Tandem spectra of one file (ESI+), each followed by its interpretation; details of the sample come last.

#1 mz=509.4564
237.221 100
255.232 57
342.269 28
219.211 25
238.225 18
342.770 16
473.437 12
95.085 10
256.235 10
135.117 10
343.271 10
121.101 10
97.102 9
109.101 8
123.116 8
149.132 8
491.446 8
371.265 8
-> The ion is C32H61O4+. (p = 0.99). Retention time: 837 s.
Peaks: 95.085 C7H11+ | 97.102 C7H13+ | 109.101 C8H13+ | 121.101 C9H13+ | 123.116 C9H15+ | 135.117 C10H15+ | 149.132 C11H17+ | 219.211 C16H27+ | 237.221 C16H29O+ | 255.232 C16H31O2+ | 473.437 C32H57O2+ loss of 2 H2O | 491.446 C32H59O3+ loss of H2O

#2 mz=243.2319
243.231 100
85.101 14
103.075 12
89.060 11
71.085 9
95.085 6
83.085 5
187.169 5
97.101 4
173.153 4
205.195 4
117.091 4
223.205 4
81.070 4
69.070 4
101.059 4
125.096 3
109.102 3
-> Formula C15H30O2 ([M+H]+), rings plus double bonds: 1. No structure assigned. Retention time: 849 s.
Peaks: 69.070 C5H9+ | 71.085 C5H11+ | 81.070 C6H9+ | 83.085 C6H11+ | 85.101 C6H13+ | 95.085 C7H11+ | 97.101 C7H13+ | 101.059 C5H9O2+ | 103.075 C5H11O2+ | 109.102 C8H13+ | 117.091 C6H13O2+ | 125.096 C8H13O+ | 173.153 C10H21O2+ loss of C5H10 | 187.169 C11H23O2+ loss of C4H8 | 243.231 C15H31O2+ precursor

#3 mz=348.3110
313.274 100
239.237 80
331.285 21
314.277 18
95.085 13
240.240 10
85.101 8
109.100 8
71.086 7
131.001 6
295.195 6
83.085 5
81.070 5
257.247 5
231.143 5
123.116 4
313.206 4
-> MG 16:0, C19H38O4, [M+NH4]+ (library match). Retention time: 843 s.
Peaks: 71.086 C5H11+ | 81.070 C6H9+ | 83.085 C6H11+ | 85.101 C6H13+ | 95.085 C7H11+ | 109.100 C8H13+ | 123.116 C9H15+ | 239.237 C16H31O+ | 257.247 C16H33O2+ loss of C3H9NO2 | 313.274 C19H37O3+ loss of H2O + NH3 | 331.285 C19H39O4+ loss of NH3

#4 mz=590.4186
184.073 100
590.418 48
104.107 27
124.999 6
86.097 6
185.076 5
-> Level 3: LPC 23:2 | C31H60NO7P | [M+H]+. Retention time: 822 s.
Peaks: 86.097 C5H12N+ | 104.107 C5H14NO+ | 124.999 C2H6O4P+ | 184.073 C5H15NO4P+ | 590.418 C31H61NO7P+ precursor

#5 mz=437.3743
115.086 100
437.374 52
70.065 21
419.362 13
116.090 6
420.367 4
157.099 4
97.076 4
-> C26H49N2O3+; most likely C26H48N2O3 as [M+H]+. No structure assigned. (p = 0.70). Retention time: 845 s.
Peaks: 70.065 C4H8N+ | 115.086 C5H11N2O+ | 419.362 C26H47N2O2+ loss of H2O | 437.374 C26H49N2O3+ precursor

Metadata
Source: Suberea (sponge)
Setting: Solomon Islands
Extract: dichloromethane-methanol (1:1)
Method: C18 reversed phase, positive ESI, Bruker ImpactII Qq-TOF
Material: frozen sponge tissue
Project: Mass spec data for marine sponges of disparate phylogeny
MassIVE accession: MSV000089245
